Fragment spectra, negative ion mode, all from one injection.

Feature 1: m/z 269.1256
> {67.0298, 10} (C3H3N2-)
> {108.0454, 4} (C6H6NO- loss of C5H11N3O3)
> {112.0515, 100} (C4H6N3O- loss of C7H11NO3)
> {113.0550, 5}
> {136.0403, 7} (C7H6NO2- loss of C4H11N3O2)
> {183.1249, 24} (C8H15N4O- loss of C3H2O3)
> {207.1247, 5} (C10H15N4O- loss of CH2O3)
> {209.1044, 8} (C9H13N4O2- loss of C2H4O2)
> {227.1148, 11} (C9H15N4O3- loss of C2H2O)
Result: Likely formula C11H18N4O4 ([M-H]-, ion C11H17N4O4-). RT = 9.8 min CE 77.
Ranked candidates for C11H18N4O4 [M-H]-: CC(=O)NC(CCCN=C1NC(=O)C(C)N1)C(=O)O (in silico): 0.20; not listed: 0.80

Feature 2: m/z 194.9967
> {79.9572, 12}
> {80.9650, 100} (HO3S- loss of C5H6O3)
> {110.0723, 8}
> {122.0610, 4}
> {123.0325, 6}
> {194.9968, 12} (C5H7O6S- (precursor))
Result: Likely formula C5H8O6S ([M-H]-, ion C5H7O6S-). RT = 10.2 min CE 77.

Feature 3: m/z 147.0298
> {57.0341, 12} (C3H5O- loss of C2H2O4)
> {58.0293, 8}
> {59.0135, 88} (C2H3O2- loss of C3H4O3)
> {70.0295, 14}
> {71.0135, 85} (C3H3O2- loss of C2H4O3)
> {72.9928, 18} (C2HO3- loss of C3H6O2)
> {73.0293, 8} (C3H5O2- loss of C2H2O3)
> {74.0244, 9}
> {75.0085, 100} (C2H3O3- loss of C3H4O2)
> {79.9572, 58}
> {80.9651, 7}
> {85.0293, 29} (C4H5O2- loss of CH2O3)
> {87.0086, 23} (C3H3O3- loss of C2H4O2)
> {88.0403, 9}
> {100.0403, 28}
> {102.0561, 7}
> {104.0352, 11}
> {105.0191, 8} (C3H5O4- loss of C2H2O)
> {118.0508, 30}
> {120.0454, 13}
> {129.0196, 8} (C5H5O4- loss of H2O)
> {147.0300, 8} (C5H7O5- (precursor))
Result: The ion is C5H7O5-. RT = 10.0 min CE 77.

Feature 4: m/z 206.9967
> {79.9571, 100}
> {80.9650, 15} (HO3S- loss of C6H6O3)
Result: Ion formula probably C6H7O6S-. RT = 10.0 min CE 77.

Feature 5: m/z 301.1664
> {59.0135, 8} (C2H3O2-)
> {71.0500, 7} (C4H7O-)
> {73.0292, 36} (C3H5O2-)
> {79.9572, 9}
> {80.9650, 16}
> {85.0294, 7} (C4H5O2-)
> {95.0501, 17} (C6H7O-)
> {97.0657, 95} (C6H9O-)
> {114.0558, 7}
> {123.0814, 9} (C8H11O- loss of C7H14O5)
> {127.1127, 37} (C8H15O- loss of C7H10O5)
> {141.0920, 75} (C8H13O2- loss of C7H12O4)
> {153.0920, 26} (C9H13O2- loss of C6H12O4)
> {171.1024, 38} (C9H15O3- loss of C6H10O3)
> {185.0815, 8} (C9H13O4- loss of C6H12O2)
> {209.1181, 21} (C12H17O3- loss of C3H8O3)
> {221.1544, 34} (C14H21O2- loss of CH4O4)
> {239.1650, 26} (C14H23O3- loss of CH2O3)
> {265.1443, 22} (C15H21O4- loss of 2 H2O)
> {283.1550, 100} (C15H23O5- loss of H2O)
> {284.1582, 18}
> {301.1654, 70} (C15H25O6- (precursor))
Result: Likely formula C15H26O6 ([M-H]-, ion C15H25O6-). RT = 10.4 min CE 77.

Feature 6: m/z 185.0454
> {59.0135, 33} (C2H3O2- loss of C6H6O3)
> {69.0343, 12} (C4H5O- loss of C4H4O4)
> {71.0135, 14} (C3H3O2- loss of C5H6O3)
> {72.9928, 45} (C2HO3- loss of C6H8O2)
> {81.0344, 26} (C5H5O- loss of C3H4O4)
> {83.0137, 23} (C4H3O2- loss of C4H6O3)
> {85.0294, 62} (C4H5O2- loss of C4H4O3)
> {87.0086, 18} (C3H3O3- loss of C5H6O2)
> {93.0345, 27} (C6H5O- loss of C2H4O4)
> {95.0501, 30} (C6H7O- loss of C2H2O4)
> {99.0451, 76} (C5H7O2- loss of C3H2O3)
> {108.0215, 16} (C6H4O2-•)
> {111.0087, 66} (C5H3O3- loss of C3H6O2)
> {111.0450, 15} (C6H7O2- loss of C2H2O3)
> {113.0244, 20} (C5H5O3- loss of C3H4O2)
> {113.0608, 15} (C6H9O2- loss of C2O3)
> {123.0451, 100} (C7H7O2- loss of CH2O3)
> {125.0242, 42} (C6H5O3- loss of C2H4O2)
> {125.0353, 14}
> {141.0559, 17} (C7H9O3- loss of CO2)
> {167.0348, 55} (C8H7O4- loss of H2O)
> {185.0450, 22} (C8H9O5- (precursor))
Result: The ion is C8H9O5-. RT = 9.8 min CE 77.

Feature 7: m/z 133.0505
> {57.0342, 47} (C3H5O- loss of C2H4O3)
> {59.0134, 94} (C2H3O2- loss of C3H6O2)
> {65.0141, 5}
> {69.0343, 23} (C4H5O- loss of CH2O2 + H2O)
> {71.0134, 17} (C3H3O2- loss of C2H6O2)
> {73.0292, 18} (C3H5O2- loss of C2H4O2)
> {85.0293, 10} (C4H5O2- loss of CH4O2)
> {87.0450, 8} (C4H7O2- loss of CH2O2)
> {92.0254, 4}
> {107.0362, 16}
> {108.0452, 11}
> {113.0245, 5}
> {115.0400, 7} (C5H7O3- loss of H2O)
> {133.0505, 100} (C5H9O4- (precursor))
Result: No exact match. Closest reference: Mevalonate, CC(O)(CCO)CC(=O)O ([M-H]- 147.0663), shifted by -14.0157 (-CH2). 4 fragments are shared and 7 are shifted. Formula C5H10O4, [M-H]-. Treat the relationship as a lead only. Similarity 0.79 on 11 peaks. RT = 9.8 min CE 77.

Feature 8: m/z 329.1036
> {59.0134, 62} (C2H3O2-)
> {79.9571, 16}
> {80.9649, 18}
> {93.0343, 28} (C6H5O-)
> {107.0501, 17} (C7H7O-)
> {108.0217, 19} (C6H4O2-•)
> {109.0295, 26} (C6H5O2-)
> {119.0501, 100} (C8H7O-)
> {121.0293, 41} (C7H5O2-)
> {121.0659, 15} (C8H9O-)
> {135.0451, 80} (C8H7O2- loss of C10H10O4)
> {136.0534, 38} (C8H8O2-•)
> {137.0608, 91} (C8H9O2- loss of C10H8O4)
> {147.0450, 15} (C9H7O2- loss of C9H10O4)
> {162.0320, 15} (C9H6O3-•)
> {163.0398, 19} (C9H7O3- loss of C9H10O3)
> {165.0555, 26} (C9H9O3- loss of C9H8O3)
> {181.0503, 27} (C9H9O4- loss of C9H8O2)
> {251.0557, 18} (C12H11O6- loss of C6H6)
> {269.0818, 55} (C16H13O4- loss of C2H4O2)
> {311.0928, 43} (C18H15O5- loss of H2O)
> {329.1031, 40} (C18H17O6- (precursor))
Result: The ion is C18H17O6-. RT = 10.4 min CE 77.

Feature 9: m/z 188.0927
> {56.9954, 19}
> {59.0135, 12} (C2H3O2- loss of C6H11NO2)
> {59.9849, 26}
> {71.0135, 10} (C3H3O2- loss of C5H11NO2)
> {73.0292, 9} (C3H5O2- loss of C5H9NO2)
> {74.0245, 21} (C2H4NO2- loss of C6H10O2)
> {79.9571, 17}
> {80.9650, 13}
> {81.0344, 10} (C5H5O- loss of C3H9NO3)
> {83.0501, 37} (C5H7O- loss of C3H7NO3)
> {84.0453, 16} (C4H6NO- loss of C4H8O3)
> {84.9751, 20}
> {85.0294, 18} (C4H5O2- loss of C4H9NO2)
> {88.0402, 20} (C3H6NO2- loss of C5H8O2)
> {97.0295, 9} (C5H5O2- loss of C3H9NO2)
> {98.0611, 13} (C5H8NO- loss of C3H6O3)
> {99.0451, 17} (C5H7O2- loss of C3H7NO2)
> {104.0352, 15} (C3H6NO3- loss of C5H8O)
> {116.0716, 45} (C5H10NO2- loss of C3H4O2)
> {144.1028, 100} (C7H14NO2- loss of CO2)
> {145.0505, 10} (C6H9O4- loss of C2H5N)
> {188.0925, 35} (C8H14NO4- (precursor))
Result: The ion is C8H14NO4-. RT = 9.8 min CE 77.

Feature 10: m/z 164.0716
> {72.0088, 50} (C2H2NO2- loss of C7H8)
> {72.9929, 4}
> {77.0064, 9}
> {147.0450, 100} (C9H7O2- loss of NH3)
> {148.0484, 12}
> {164.0715, 36} (C9H10NO2- (precursor))
Result: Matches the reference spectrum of Phenylalanine. Formula C9H11NO2, ion [M-H]-, structure NC(Cc1ccccc1)C(=O)O. (Organic acids and derivatives / Carboxylic acids and derivatives). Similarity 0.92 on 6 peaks. RT = 10.0 min CE 77.

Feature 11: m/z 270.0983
> {59.0135, 12} (C2H3O2-)
> {71.0136, 9} (C3H3O2- loss of C9H13NO4)
> {72.9928, 9} (C2HO3- loss of C10H15NO3)
> {79.9571, 6}
> {80.9650, 7}
> {85.0293, 10} (C4H5O2- loss of C8H11NO4)
> {94.0298, 11} (C5H4NO- loss of C7H12O5)
> {108.0454, 36} (C6H6NO- loss of C6H10O5)
> {109.0296, 6} (C6H5O2- loss of C6H11NO4)
> {111.0450, 6} (C6H7O2- loss of C6H9NO4)
> {123.0450, 13} (C7H7O2- loss of C5H9NO4)
> {124.0404, 14} (C6H6NO2- loss of C6H10O4)
> {125.0242, 7} (C6H5O3- loss of C6H11NO3)
> {136.0403, 100} (C7H6NO2- loss of C5H10O4)
> {137.0436, 9}
> {139.0399, 8} (C7H7O3- loss of C5H9NO3)
> {150.0559, 18} (C8H8NO2- loss of C4H8O4)
> {160.0403, 9} (C9H6NO2- loss of C3H10O4)
> {162.0560, 10} (C9H8NO2- loss of C3H8O4)
> {165.0555, 7} (C9H9O3- loss of C3H7NO3)
> {180.0665, 16} (C9H10NO3- loss of C3H6O3)
> {184.0612, 30} (C8H10NO4- loss of C4H6O2)
Result: Ion formula probably C12H16NO6-. RT = 10.4 min CE 77.

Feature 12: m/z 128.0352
> {55.0185, 3} (C3H3O- loss of C2H3NO2)
> {57.0341, 3} (C3H5O- loss of C2HNO2)
> {59.0134, 1} (C2H3O2- loss of C3H3NO)
> {65.9701, 1}
> {66.0344, 1} (C4H4N- loss of CH2O3)
> {67.0186, 6} (C4H3O- loss of CH3NO2)
> {68.9978, 1} (C3HO2- loss of C2H5NO)
> {71.0135, 5} (C3H3O2- loss of C2H3NO)
> {71.0500, 2}
> {72.9925, 1} (C2HO3- loss of C3H5N)
> {73.0293, 2} (C3H5O2- loss of C2HNO)
> {81.0344, 1}
> {82.0296, 4} (C4H4NO- loss of CH2O2)
> {83.0503, 2}
> {84.0452, 2} (C4H6NO- loss of CO2)
> {85.0294, 13} (C4H5O2- loss of HNCO)
> {87.0086, 3} (C3H3O3- loss of C2H3N)
> {89.0242, 2} (C3H5O3- loss of C2HN)
> {99.0084, 1} (C4H3O3- loss of CH3N)
> {99.0449, 2}
> {109.0292, 2}
> {128.0352, 100} (C5H6NO3- (precursor))
Result: The ion is C5H6NO3-. RT = 10.1 min CE 77.

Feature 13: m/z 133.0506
> {57.0342, 18} (C3H5O- loss of C2H4O3)
> {69.0342, 7} (C4H5O- loss of CH2O2 + H2O)
> {85.0294, 9} (C4H5O2- loss of CH4O2)
> {87.0450, 100} (C4H7O2- loss of CH2O2)
> {88.0481, 5}
> {133.0506, 81} (C5H9O4- (precursor))
Result: The ion is C5H9O4-. RT = 10.2 min CE 77.

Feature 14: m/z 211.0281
> {79.9571, 7}
> {80.9650, 100} (HO3S- loss of C6H10O3)
> {211.0280, 6} (C6H11O6S- (precursor))
Result: Likely formula C6H12O6S ([M-H]-, ion C6H11O6S-). RT = 10.3 min CE 77.

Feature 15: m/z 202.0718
> {59.0134, 36} (C2H3O2- loss of C6H9NO3)
> {71.0136, 6} (C3H3O2- loss of C5H9NO3)
> {84.0453, 100} (C4H6NO- loss of C4H6O4)
> {85.0487, 5}
> {140.0716, 20} (C7H10NO2- loss of CH2O3)
> {156.0665, 24} (C7H10NO3- loss of CH2O2)
> {184.0612, 5} (C8H10NO4- loss of H2O)
> {202.0719, 59} (C8H12NO5- (precursor))
Result: The ion is C8H12NO5-. RT = 10.5 min CE 77.

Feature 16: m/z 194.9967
> {79.9572, 12}
> {80.9650, 100} (HO3S- loss of C5H6O3)
> {123.0325, 7}
> {194.9967, 16} (C5H7O6S- (precursor))
Result: Likely formula C5H8O6S ([M-H]-, ion C5H7O6S-). RT = 9.8 min CE 77.

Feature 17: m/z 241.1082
> {59.0135, 100} (C2H3O2- loss of C10H14O3)
> {69.0343, 8} (C4H5O- loss of C8H12O4)
> {71.0500, 5} (C4H7O- loss of C8H10O4)
> {72.9928, 10} (C2HO3- loss of C10H16O2)
> {73.0293, 5} (C3H5O2- loss of C9H12O3)
> {79.9571, 15}
> {80.9650, 10}
> {83.0501, 14} (C5H7O- loss of C7H10O4)
> {85.0294, 6} (C4H5O2- loss of C8H12O3)
> {97.0294, 5} (C5H5O2- loss of C7H12O3)
> {99.0449, 6} (C5H7O2- loss of C7H10O3)
> {108.0454, 5}
> {125.0243, 8} (C6H5O3- loss of C6H12O2)
> {127.0399, 6} (C6H7O3- loss of C6H10O2)
> {137.0970, 8} (C9H13O- loss of C3H4O4)
> {150.0558, 8}
> {160.0764, 7}
> {168.0664, 6}
> {178.0871, 14}
> {181.0869, 33} (C10H13O3- loss of C2H4O2)
> {182.0909, 6}
> {196.0979, 5}
Result: The ion is C12H17O5-. RT = 9.9 min CE 77.

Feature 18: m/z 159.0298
> {57.0342, 13} (C3H5O- loss of C3H2O4)
> {58.0294, 19}
> {59.0135, 37} (C2H3O2- loss of C4H4O3)
> {69.0343, 28} (C4H5O- loss of C2H2O4)
> {71.0135, 19} (C3H3O2- loss of C3H4O3)
> {72.9928, 26} (C2HO3- loss of C4H6O2)
> {74.0244, 17}
> {79.9572, 22}
> {85.0293, 20} (C4H5O2- loss of C2H2O3)
> {88.0402, 14}
> {97.0294, 100} (C5H5O2- loss of CH2O3)
> {98.0246, 47}
> {109.0168, 28}
> {110.0249, 20}
> {113.0244, 16} (C5H5O3- loss of CH2O2)
> {114.0558, 18}
> {115.0399, 45} (C5H7O3- loss of CO2)
> {115.0764, 19}
> {118.0510, 18}
> {141.0192, 21} (C6H5O4- loss of H2O)
> {142.0509, 17}
> {159.0298, 30} (C6H7O5- (precursor))
Result: The ion is C6H7O5-. RT = 10.3 min CE 77.

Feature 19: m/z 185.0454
> {59.0135, 16} (C2H3O2- loss of C6H6O3)
> {66.0346, 24}
> {72.9928, 10} (C2HO3- loss of C6H8O2)
> {73.0292, 12} (C3H5O2- loss of C5H4O3)
> {79.9571, 12}
> {81.0343, 19} (C5H5O- loss of C3H4O4)
> {83.0501, 12} (C5H7O- loss of C3H2O4)
> {85.0294, 100} (C4H5O2- loss of C4H4O3)
> {93.0345, 46} (C6H5O- loss of C2H4O4)
> {97.0288, 12} (C5H5O2- loss of C3H4O3)
> {99.0451, 18} (C5H7O2- loss of C3H2O3)
> {111.0451, 33} (C6H7O2- loss of C2H2O3)
> {112.0517, 16}
> {114.0559, 19}
> {122.0609, 14}
> {123.0451, 26} (C7H7O2- loss of CH2O3)
> {125.0244, 34} (C6H5O3- loss of C2H4O2)
> {129.0193, 10} (C5H5O4- loss of C3H4O)
> {139.0401, 18} (C7H7O3- loss of CH2O2)
> {140.0828, 23}
> {167.0349, 28} (C8H7O4- loss of H2O)
> {185.0451, 13} (C8H9O5- (precursor))
Result: The ion is C8H9O5-. RT = 10.2 min CE 77.

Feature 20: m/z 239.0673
> {66.0346, 28} (C4H4N- loss of C6H7NO5)
> {79.9571, 6}
> {80.9650, 6}
> {94.0297, 74} (C5H4NO- loss of C5H7NO4)
> {95.0329, 5}
> {114.0194, 5} (C4H4NO3- loss of C6H7NO2)
> {124.0403, 100} (C6H6NO2- loss of C4H5NO3)
> {125.0243, 6} (C6H5O3- loss of C4H6N2O2)
> {125.0436, 7}
> {150.0560, 5} (C8H8NO2- loss of C2H3NO3)
> {160.0767, 5}
> {178.0872, 10}
Result: Likely formula C10H12N2O5 ([M-H]-, ion C10H11N2O5-). Likely class: Carboxylic acids and derivatives. RT = 10.3 min CE 77.

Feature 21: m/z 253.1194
> {66.0346, 23} (C4H4N- loss of C8H13NO4)
> {94.0297, 100} (C5H4NO- loss of C7H13NO3)
> {95.0329, 5}
> {124.0403, 73} (C6H6NO2- loss of C6H11NO2)
> {125.0437, 5}
> {128.0716, 4} (C6H10NO2- loss of C6H7NO2)
> {223.1087, 5} (C11H15N2O3- loss of CH2O)
> {253.1192, 10} (C12H17N2O4- (precursor))
Result: Likely formula C12H18N2O4 ([M-H]-, ion C12H17N2O4-). RT = 10.0 min CE 77.
Ranked candidates for C12H18N2O4 [M-H]-: pyrraline, NC(CCCCn1c(C=O)ccc1CO)C(=O)O: 0.08; O=Cc1ccc(CO)n1CCCC(=O)NCCO (in silico): 0.03; not listed: 0.89

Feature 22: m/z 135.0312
> {65.0142, 22} (C3HN2- loss of C2H2N2O)
> {66.0094, 10}
> {92.0253, 100} (C4H2N3- loss of HNCO)
> {93.0286, 5}
> {135.0311, 94} (C5H3N4O- (precursor))
Result: The ion is C5H3N4O-. Likely class: Imidazopyrimidines. RT = 10.1 min CE 77.

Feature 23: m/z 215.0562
> {79.9572, 6}
> {94.0297, 6}
> {97.0294, 6} (C5H5O2- loss of C4H6O4)
> {108.0454, 7}
> {109.0168, 16}
> {110.0246, 12}
> {111.0451, 4} (C6H7O2- loss of C3H4O4)
> {124.0402, 20}
> {125.0243, 100} (C6H5O3- loss of C3H6O3)
> {126.0276, 7}
> {128.0353, 5}
> {154.0508, 50}
> {215.0560, 23} (C9H11O6- (precursor))
Result: Likely formula C9H12O6 ([M-H]-, ion C9H11O6-). RT = 9.7 min CE 77.

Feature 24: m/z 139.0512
> {79.9571, 7}
> {80.0378, 37} (C4H4N2-•)
> {83.0501, 6} (C5H7O- loss of CN2O)
> {95.0614, 100} (C5H7N2- loss of CO2)
> {96.0454, 4} (C5H6NO- loss of HNCO)
> {96.0646, 6}
> {112.0276, 5}
> {121.0406, 30} (C6H5N2O- loss of H2O)
> {139.0511, 33} (C6H7N2O2- (precursor))
Result: The ion is C6H7N2O2-. Likely class: Azoles. RT = 10.3 min CE 77.

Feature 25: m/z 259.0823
> {59.0134, 22} (C2H3O2-)
> {71.0136, 21} (C3H3O2- loss of C8H12O5)
> {71.0500, 11} (C4H7O- loss of C7H8O6)
> {73.0292, 23} (C3H5O2- loss of C8H10O5)
> {79.9572, 13}
> {80.9650, 12}
> {85.0294, 19} (C4H5O2- loss of C7H10O5)
> {87.0086, 21} (C3H3O3- loss of C8H12O4)
> {88.0403, 13}
> {95.0500, 12} (C6H7O- loss of C5H8O6)
> {97.0293, 14} (C5H5O2- loss of C6H10O5)
> {99.0451, 100} (C5H7O2- loss of C6H8O5)
> {116.0715, 11}
> {125.0244, 19} (C6H5O3- loss of C5H10O4)
> {127.0399, 9} (C6H7O3- loss of C5H8O4)
> {128.0351, 8}
> {129.0192, 11} (C5H5O4- loss of C6H10O3)
> {130.0871, 12}
> {137.0608, 10} (C8H9O2- loss of C3H6O5)
> {139.0400, 59} (C7H7O3- loss of C4H8O4)
> {181.0508, 10} (C9H9O4- loss of C2H6O3)
> {199.0610, 8} (C9H11O5- loss of C2H4O2)
Result: Ion formula probably C11H15O7-. RT = 10.4 min CE 77.

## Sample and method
Organism listed for the study: Mus musculus
Mass spectrometer: Thermo Q Exactive Orbitrap
Preparation in this study: Stool homogenized in 50% acetonitrile, extracted with cold methanol containing labelled internal standards; 10 uL injected on HILIC (ZIC-pHILIC) LC-MS, Q Exactive Orbitrap, full scan with polarity switching, 85-1275 m/z; IDEOM processing.
This injection: material: Feces; chromatography: HILIC; Merck SeQuant ZIC-pHILIC (150 x 2.1mm,5um)
Project: Human to mouse microbiota transfer model demonstrates disease-modifying effects of the short-chain fatty acid biotherapy modified microbiota
